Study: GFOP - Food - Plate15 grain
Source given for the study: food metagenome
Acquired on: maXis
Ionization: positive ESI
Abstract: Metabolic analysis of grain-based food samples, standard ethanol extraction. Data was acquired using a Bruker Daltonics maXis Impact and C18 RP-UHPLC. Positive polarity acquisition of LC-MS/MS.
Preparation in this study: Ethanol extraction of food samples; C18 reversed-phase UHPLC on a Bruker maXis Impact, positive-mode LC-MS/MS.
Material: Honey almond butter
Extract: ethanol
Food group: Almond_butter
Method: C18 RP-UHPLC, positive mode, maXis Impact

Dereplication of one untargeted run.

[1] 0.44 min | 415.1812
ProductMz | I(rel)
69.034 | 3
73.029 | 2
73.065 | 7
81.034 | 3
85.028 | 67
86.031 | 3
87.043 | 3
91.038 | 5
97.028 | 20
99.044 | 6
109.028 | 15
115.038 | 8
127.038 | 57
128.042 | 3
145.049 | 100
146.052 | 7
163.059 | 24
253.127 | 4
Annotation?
Ion C16H31O12+, likely [M+H]+ of C16H30O12; structure open.
Annotated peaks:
  m/z 73.065 C4H9O+
  m/z 85.028 C4H5O2+
  m/z 91.038 C3H7O3+
  m/z 97.028 C5H5O2+
  m/z 99.044 C5H7O2+
  m/z 109.028 C6H5O2+
  m/z 115.038 C5H7O3+
  m/z 127.038 C6H7O3+
  m/z 145.049 C6H9O4+
  m/z 163.059 C6H11O5+
  m/z 253.127 C10H21O7+

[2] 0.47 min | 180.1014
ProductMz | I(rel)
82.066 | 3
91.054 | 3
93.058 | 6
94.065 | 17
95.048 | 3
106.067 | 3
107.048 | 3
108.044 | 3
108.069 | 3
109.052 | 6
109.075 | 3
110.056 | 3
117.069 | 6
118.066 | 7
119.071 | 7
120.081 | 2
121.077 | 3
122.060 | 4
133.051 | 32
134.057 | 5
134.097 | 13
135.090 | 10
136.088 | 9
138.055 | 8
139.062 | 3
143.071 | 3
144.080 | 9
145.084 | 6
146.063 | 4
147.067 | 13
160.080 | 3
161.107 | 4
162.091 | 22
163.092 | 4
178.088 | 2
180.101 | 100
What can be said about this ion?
Ion C10H14NO2+, likely [M+H]+ of C10H13NO2; structure open.
Annotated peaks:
  m/z 82.066 C5H8N+ (loss of C5H6O2)
  m/z 91.054 C7H7+ (loss of C3H7NO2)
  m/z 94.065 C6H8N+ (loss of C4H6O2)
  m/z 95.048 C6H7O+ (loss of C4H7NO)
  m/z 107.048 C7H7O+ (loss of C3H7NO)
  m/z 108.044 C6H6NO+ (loss of C4H8O)
  m/z 117.069 C9H9+ (loss of CH5NO2)
  m/z 118.066 C8H8N+ (loss of C2H6O2)
  m/z 120.081 C8H10N+ (loss of C2H4O2)
  m/z 122.060 C7H8NO+ (loss of C3H6O)
  m/z 134.097 C9H12N+ (loss of CH2O2)
  m/z 138.055 C7H8NO2+ (loss of C3H6)
  m/z 144.080 C10H10N+ (loss of 2 H2O)
  m/z 162.091 C10H12NO+ (loss of H2O)
  m/z 180.101 C10H14NO2+ precursor

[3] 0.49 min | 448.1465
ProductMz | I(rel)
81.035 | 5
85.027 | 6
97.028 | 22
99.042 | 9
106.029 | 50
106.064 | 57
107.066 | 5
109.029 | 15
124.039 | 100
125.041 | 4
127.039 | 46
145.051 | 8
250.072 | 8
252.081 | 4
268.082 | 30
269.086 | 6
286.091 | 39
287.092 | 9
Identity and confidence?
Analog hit: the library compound | NC(=O)C(OC1OC(COC2OC(CO)C(O)C(O)C2O)C(O)C(O)C1O)c1ccccc1 | [M+H]+ | delta -28.0313 | -C2H4. So [M+H]+ of C18H25NO12. Treat the relationship as a lead only.
Annotated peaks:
  m/z 97.028 C5H5O2+
  m/z 106.029 C6H4NO+
  m/z 106.064 C7H8N+
  m/z 124.039 C6H6NO2+
  m/z 127.039 C6H7O3+
  m/z 286.091 C12H16NO7+

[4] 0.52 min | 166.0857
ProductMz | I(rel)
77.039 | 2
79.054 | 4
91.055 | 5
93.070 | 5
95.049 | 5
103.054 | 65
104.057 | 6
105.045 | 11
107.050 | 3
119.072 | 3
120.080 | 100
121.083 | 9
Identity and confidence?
[M+H]+, C9H11NO2, NC(Cc1ccccc1)C(=O)O, Phenylalanine [level 2]. Compound class: Organic acids and derivatives > Carboxylic acids and derivatives.
Annotated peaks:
  m/z 79.054 C6H7+ (loss of C3H5NO2)
  m/z 91.055 C7H7+ benzyl/tropylium
  m/z 93.070 C7H9+ (loss of C2H3NO2)
  m/z 95.049 C6H7O+ (loss of C3H5NO)
  m/z 103.054 C8H7+ (loss of CH5NO2)
  m/z 120.080 C8H10N+ phenylalanine immonium

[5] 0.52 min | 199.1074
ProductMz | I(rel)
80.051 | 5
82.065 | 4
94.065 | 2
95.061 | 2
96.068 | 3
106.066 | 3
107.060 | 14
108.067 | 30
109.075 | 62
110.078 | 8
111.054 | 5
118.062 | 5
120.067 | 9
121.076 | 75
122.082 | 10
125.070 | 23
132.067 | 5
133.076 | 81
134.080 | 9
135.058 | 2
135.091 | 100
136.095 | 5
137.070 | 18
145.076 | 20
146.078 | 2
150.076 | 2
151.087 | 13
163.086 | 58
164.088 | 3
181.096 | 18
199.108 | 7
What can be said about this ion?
Ion C9H15N2O3+, likely [M+H]+ of C9H14N2O3; structure open. Class: Diazines.
Annotated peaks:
  m/z 82.065 C5H8N+
  m/z 107.060 C6H7N2+ (loss of C3H8O3)
  m/z 109.075 C6H9N2+ (loss of C3H6O3)
  m/z 111.054 C5H7N2O+ (loss of C4H8O2)
  m/z 121.076 C7H9N2+ (loss of C2H6O3)
  m/z 125.070 C6H9N2O+ (loss of C3H6O2)
  m/z 133.076 C8H9N2+ (loss of CH6O3)
  m/z 135.091 C8H11N2+ (loss of CH2O2 + H2O)
  m/z 137.070 C7H9N2O+ (loss of C2H6O2)
  m/z 145.076 C9H9N2+ (loss of 3 H2O)
  m/z 151.087 C8H11N2O+ (loss of CH4O2)
  m/z 163.086 C9H11N2O+ (loss of 2 H2O)
  m/z 181.096 C9H13N2O2+ (loss of H2O)
  m/z 199.108 C9H15N2O3+ precursor
Structure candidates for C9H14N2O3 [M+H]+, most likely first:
  2-Methyl-3-(2',3',4'-trihydroxybutyl)pyrazine, Cc1nccnc1CC(O)C(O)CO: 0.36
  4-(6-methylpyrazin-2-yl)butane-1,2,3-triol, Cc1cncc(CC(O)C(O)CO)n1: 0.17
  not listed: 0.47

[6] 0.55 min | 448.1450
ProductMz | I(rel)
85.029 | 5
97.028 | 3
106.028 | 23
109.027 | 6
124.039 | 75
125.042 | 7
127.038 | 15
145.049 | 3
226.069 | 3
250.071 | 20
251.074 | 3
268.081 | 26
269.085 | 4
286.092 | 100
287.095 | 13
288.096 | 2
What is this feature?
Ion C18H26NO12+, likely [M+H]+ of C18H25NO12; structure open.
Annotated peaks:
  m/z 85.029 C4H5O2+
  m/z 106.028 C6H4NO+
  m/z 109.027 C6H5O2+
  m/z 124.039 C6H6NO2+
  m/z 127.038 C6H7O3+
  m/z 250.071 C12H12NO5+
  m/z 268.081 C12H14NO6+
  m/z 286.092 C12H16NO7+
Structure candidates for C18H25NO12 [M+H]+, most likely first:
  O=C(OCC1OC(OC2(CO)OC(CO)C(O)C2O)C(O)C(O)C1O)c1cccnc1 (in silico): 0.16
  O=C(OCC1OC(OC2OC(CO)C(O)C(O)C2O)C(O)C(O)C1O)c1cccnc1 (in silico): 0.05
  not listed: 0.79

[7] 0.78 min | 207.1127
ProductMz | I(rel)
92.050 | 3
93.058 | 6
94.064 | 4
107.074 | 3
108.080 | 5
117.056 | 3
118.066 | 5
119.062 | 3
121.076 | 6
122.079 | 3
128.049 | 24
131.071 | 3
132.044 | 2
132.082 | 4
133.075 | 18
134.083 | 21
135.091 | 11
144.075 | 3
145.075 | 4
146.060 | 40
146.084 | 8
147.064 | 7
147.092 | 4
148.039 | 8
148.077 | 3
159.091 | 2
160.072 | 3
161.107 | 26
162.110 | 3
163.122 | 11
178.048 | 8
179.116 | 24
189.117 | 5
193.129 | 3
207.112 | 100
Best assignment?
The ion is C11H15N2O2+.
Annotated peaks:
  m/z 92.050 C6H6N+
  m/z 94.064 C6H8N+
  m/z 108.080 C7H10N+ (loss of C4H5NO2)
  m/z 118.066 C8H8N+ (loss of C3H7NO2)
  m/z 121.076 C7H9N2+ (loss of C4H6O2)
  m/z 128.049 C9H6N+ (loss of C2H9NO2)
  m/z 132.044 C8H6NO+ (loss of C3H9NO)
  m/z 133.075 C8H9N2+ (loss of C3H6O2)
  m/z 135.091 C8H11N2+ (loss of C3H4O2)
  m/z 145.075 C9H9N2+ (loss of C2H6O2)
  m/z 146.060 C9H8NO+ (loss of C2H7NO)
  m/z 147.092 C9H11N2+ (loss of C2H4O2)
  m/z 148.039 C8H6NO2+ (loss of C3H9N)
  m/z 148.077 C9H10NO+ (loss of C2H5NO)
  m/z 159.091 C10H11N2+ (loss of CH4O2)
  m/z 161.107 C10H13N2+ (loss of CH2O2)
  m/z 163.122 C10H15N2+ (loss of CO2)
  m/z 179.116 C10H15N2O+ (loss of CO)
  m/z 207.112 C11H15N2O2+ precursor

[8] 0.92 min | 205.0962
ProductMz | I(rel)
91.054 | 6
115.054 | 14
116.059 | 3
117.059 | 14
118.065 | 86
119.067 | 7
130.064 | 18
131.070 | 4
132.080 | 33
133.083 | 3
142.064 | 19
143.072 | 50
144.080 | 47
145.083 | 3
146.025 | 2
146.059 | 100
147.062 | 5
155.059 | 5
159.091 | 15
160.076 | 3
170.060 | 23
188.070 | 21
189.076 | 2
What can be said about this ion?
Tryptophan, C11H12N2O2, [M+H]+, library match (level 2). SMILES NC(Cc1c[nH]c2ccccc12)C(=O)O. Class: Organoheterocyclic compounds > Indoles and derivatives.
Annotated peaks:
  m/z 91.054 C7H7+
  m/z 115.054 C9H7+ (loss of C2H6N2O2)
  m/z 118.065 C8H8N+ (loss of C3H5NO2)
  m/z 130.064 C9H8N+ indolylmethyl (quinolinium)
  m/z 132.080 C9H10N+ (loss of C2H3NO2)
  m/z 142.064 C10H8N+ (loss of CH5NO2)
  m/z 144.080 C10H10N+ (loss of CH3NO2)
  m/z 146.059 C9H8NO+ (loss of C2H5NO)
  m/z 159.091 C10H11N2+ tryptophan immonium
  m/z 170.060 C11H8NO+ (loss of H2O + NH3)
  m/z 188.070 C11H10NO2+ (loss of NH3)
